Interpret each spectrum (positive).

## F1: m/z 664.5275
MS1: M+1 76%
- 71.0855 | 33 [C5H11+];
- 85.1008 | 59 [C6H13+];
- 125.9881 | 33;
- 462.1960 | 34;
- 523.5087 | 100 [C34H67O3+];
- 646.0920 | 28
Interpretation: Ion formula C36H75NO7P+; adduct and structure open. Class: Glycerophospholipids. Observed at 13.8 min. Collision energy 30.

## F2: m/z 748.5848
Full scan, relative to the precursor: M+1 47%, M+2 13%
- 86.0962 | 2;
- 184.0733 | 100 [C5H15NO4P+]
Interpretation: Ion C41H83NO8P+, likely [M+H]+ of C41H82NO8P; structure open. Class: Glycerophospholipids. Observed at 13.9 min. Collision energy 30.

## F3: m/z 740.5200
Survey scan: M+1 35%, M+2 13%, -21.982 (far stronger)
- 85.1011 | 20 [C6H13+];
- 120.9659 | 74;
- 164.0083 | 100 [C2H8NNaO4P+];
- 506.8360 | 13;
- 577.5136 | 60;
- 599.5032 | 75;
- 697.4802 | 26;
- 740.5195 | 22 [C39H76NNaO8P+ precursor]
Interpretation: Ion C39H76NNaO8P+, likely [M+Na]+ of C39H76NO8P; structure open. Class: Glycerophospholipids. Observed at 14.0 min. Collision energy 30.

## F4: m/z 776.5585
- 86.0963 | 3;
- 184.0732 | 100 [C5H15NO4P+];
- 185.0766 | 22;
- 186.0775 | 7
Interpretation: Ion formula C45H79NO7P+; adduct and structure open. Class: Glycerophospholipids. Observed at 13.9 min. Collision energy 30.

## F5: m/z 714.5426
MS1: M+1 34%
- 81.0698 | 9 [C6H9+];
- 83.0852 | 11 [C6H11+];
- 93.0701 | 6 [C7H9+];
- 95.0852 | 15 [C7H11+];
- 109.1005 | 9 [C8H13+];
- 280.3019 | 10;
- 325.2758 | 12 [C23H35N+•];
- 337.2737 | 100 [C21H37O3+];
- 338.2797 | 6;
- 378.2769 | 21 [C19H41NO4P+]
Interpretation: Ion formula C40H77NO7P+; adduct and structure open. Class: Glycerophospholipids. Observed at 14.2 min. Collision energy 30.

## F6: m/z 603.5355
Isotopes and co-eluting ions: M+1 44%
- 69.0697 | 24 [C5H9+];
- 81.0696 | 26 [C6H9+];
- 83.0854 | 28 [C6H11+];
- 95.0853 | 47 [C7H11+];
- 97.1009 | 24 [C7H13+];
- 109.1009 | 28 [C8H13+];
- 121.1009 | 20 [C9H13+];
- 135.1165 | 17 [C10H15+];
- 265.2521 | 27 [C18H33O+];
- 603.5340 | 100 [C39H71O4+ precursor]
Interpretation: Ion formula C39H71O4+; adduct and structure open. Class: Glycerolipids. Observed at 14.0 min. Collision energy 30.

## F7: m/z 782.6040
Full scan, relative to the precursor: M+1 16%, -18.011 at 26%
- 130.0202 | 4;
- 133.9528 | 5;
- 184.0731 | 100 [C5H15NO4P+];
- 323.0913 | 5;
- 356.3242 | 6;
- 641.5423 | 29
Interpretation: Formula only (level 4): ion C45H85NO7P+; adduct uncertain. Observed at 13.8 min. Collision energy 30.

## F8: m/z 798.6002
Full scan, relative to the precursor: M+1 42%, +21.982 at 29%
- 86.0963 | 9 [C5H12N+];
- 95.0852 | 5 [C7H11+];
- 109.1013 | 6 [C8H13+];
- 121.1012 | 4;
- 146.9815 | 15;
- 170.0575 | 11 [C4H13NO4P+];
- 184.0731 | 100 [C5H15NO4P+];
- 185.0767 | 5;
- 629.5508 | 42;
- 630.5588 | 5
Interpretation: Ion formula C45H85NO8P+; adduct and structure open. Class: Glycerophospholipids. Observed at 14.1 min. Collision energy 30.

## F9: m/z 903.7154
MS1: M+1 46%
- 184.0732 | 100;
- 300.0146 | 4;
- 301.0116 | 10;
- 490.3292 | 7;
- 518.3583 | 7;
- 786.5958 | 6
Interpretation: Unassigned. Observed at 14.1 min. Collision energy 30.

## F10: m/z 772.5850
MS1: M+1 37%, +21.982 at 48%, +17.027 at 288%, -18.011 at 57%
- 81.0699 | 3;
- 86.0966 | 5 [C5H12N+];
- 95.0856 | 6 [C7H11+];
- 97.1008 | 3;
- 109.1014 | 3;
- 170.0571 | 10 [C4H13NO4P+];
- 184.0731 | 100 [C5H15NO4P+];
- 185.0763 | 10;
- 603.5345 | 44 [C39H71O4+];
- 604.5448 | 5 [C42H70NO+]
Interpretation: Ion formula C43H83NO8P+; adduct and structure open. Class: Glycerophospholipids. Observed at 14.2 min. Collision energy 30.

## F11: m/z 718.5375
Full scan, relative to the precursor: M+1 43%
- 81.0697 | 6 [C6H9+];
- 83.0854 | 5 [C6H11+];
- 95.0853 | 9 [C7H11+];
- 97.1009 | 5 [C7H13+];
- 109.1009 | 7 [C8H13+];
- 121.1008 | 3;
- 123.1165 | 3;
- 135.1165 | 3;
- 577.5184 | 100 [C37H69O4+];
- 578.5217 | 11
Interpretation: PE 34:1, C39H76NO8P, [M+H]+; phosphatidylethanolamine by its class-specific fragments. Only the total of carbons and double bonds is known. Observed at 14.0 min. Collision energy 30.

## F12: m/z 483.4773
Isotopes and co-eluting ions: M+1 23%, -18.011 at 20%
- 57.0699 | 64 [C4H9+];
- 71.0854 | 76 [C5H11+];
- 83.0855 | 64 [C6H11+];
- 89.0593 | 46;
- 97.1007 | 100 [C7H13+];
- 111.1163 | 66 [C8H15+];
- 125.1321 | 57 [C9H17+];
- 246.2733 | 40;
- 427.3815 | 37
Interpretation: Ion C31H63O3+, likely [M+H]+ of C31H62O3; structure open. Class: Fatty Acyls. Observed at 14.0 min. Collision energy 30.
Ranked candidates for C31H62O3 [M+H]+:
  CC(=O)OCCCCCCCCCCCCCCCCCCCCCCCCCCCCCO (in silico): 0.14
  3-hydroxy-2,4-dimethylheptacosyl acetate, CCCCCCCCCCCCCCCCCCCCCCCC(C)C(O)C(C)COC(C)=O: 0.04
  not listed: 0.82

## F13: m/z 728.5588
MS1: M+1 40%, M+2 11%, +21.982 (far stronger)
- 81.0695 | 13 [C6H9+];
- 83.0853 | 37 [C6H11+];
- 95.0852 | 9 [C7H11+];
- 97.1008 | 52 [C7H13+];
- 109.1008 | 14 [C8H13+];
- 111.1168 | 21 [C8H15+];
- 125.1324 | 15 [C9H17+];
- 208.7685 | 8;
- 587.5391 | 100 [C39H71O3+];
- 588.5392 | 18
Interpretation: Ion formula C41H79NO7P+; adduct and structure open. Class: Glycerophospholipids. Observed at 13.8 min. Collision energy 30.

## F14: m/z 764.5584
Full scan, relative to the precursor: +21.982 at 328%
- 92.0552 | 21;
- 102.1274 | 100 [C6H16N+];
- 146.9962 | 16;
- 184.0733 | 86 [C5H15NO4P+];
- 361.2740 | 99 [C23H37O3+]
Interpretation: ether phosphatidylcholine; PC O-36:6; C44H78NO7P; [M+H]+. Only the total of carbons and double bonds is known. Observed at 14.1 min. Collision energy 30.

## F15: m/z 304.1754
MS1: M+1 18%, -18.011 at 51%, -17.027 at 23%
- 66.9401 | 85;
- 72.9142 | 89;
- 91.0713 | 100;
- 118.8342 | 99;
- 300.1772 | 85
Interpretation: Unassigned. Observed at 14.1 min. Collision energy 30.

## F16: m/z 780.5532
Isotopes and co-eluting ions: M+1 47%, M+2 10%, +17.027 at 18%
- 91.0540 | 9 [C7H7+];
- 93.0696 | 7 [C7H9+];
- 95.0852 | 14 [C7H11+];
- 109.1009 | 8 [C8H13+];
- 117.0696 | 8 [C9H9+];
- 119.0851 | 8 [C9H11+];
- 131.0852 | 10 [C10H11+];
- 355.3203 | 69 [C22H43O3+];
- 639.5338 | 100 [C42H71O4+];
- 640.5366 | 12
Interpretation: PE 39:5, C44H78NO8P, [M+H]+; phosphatidylethanolamine by its class-specific fragments. Only the total of carbons and double bonds is known. Observed at 13.9 min. Collision energy 30.

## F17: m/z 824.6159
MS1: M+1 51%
- 184.0732 | 100 [C5H15NO4P+]
Interpretation: Ion C47H87NO8P+, likely [M+H]+ of C47H86NO8P; structure open. Class: Glycerophospholipids. Observed at 14.1 min. Collision energy 30.

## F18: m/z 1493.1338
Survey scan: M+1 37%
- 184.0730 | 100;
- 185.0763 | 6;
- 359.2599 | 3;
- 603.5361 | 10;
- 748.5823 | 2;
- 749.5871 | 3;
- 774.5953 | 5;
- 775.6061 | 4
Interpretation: No confident match or formula. Observed at 13.9 min. Collision energy 30.

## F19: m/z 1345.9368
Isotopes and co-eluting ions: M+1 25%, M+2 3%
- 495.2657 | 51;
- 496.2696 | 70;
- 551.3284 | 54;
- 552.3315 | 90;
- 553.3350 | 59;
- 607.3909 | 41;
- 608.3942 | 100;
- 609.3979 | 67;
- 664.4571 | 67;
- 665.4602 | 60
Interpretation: No confident match or formula. Observed at 14.2 min. Collision energy 30.

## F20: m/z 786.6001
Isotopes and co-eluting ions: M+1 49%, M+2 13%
- 86.0962 | 2;
- 184.0733 | 100 [C5H15NO4P+];
- 786.5992 | 2 [C44H85NO8P+ precursor]
Interpretation: Ion formula C44H85NO8P+; adduct and structure open. Class: Glycerophospholipids. Observed at 14.1 min. Collision energy 30.

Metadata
Species: Caenorhabditis elegans
Instrument: Thermo Orbitrap ID-X Tribrid
Study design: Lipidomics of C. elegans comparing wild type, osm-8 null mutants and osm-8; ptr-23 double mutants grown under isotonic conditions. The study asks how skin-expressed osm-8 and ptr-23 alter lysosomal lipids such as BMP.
Sample: method: positive mode lipidomics, C18; genotype: wild type; medium: NGM plates with OP50, 51 mM NaCl; time: day 1 adult; material: whole worms (day 1 adults)
Study: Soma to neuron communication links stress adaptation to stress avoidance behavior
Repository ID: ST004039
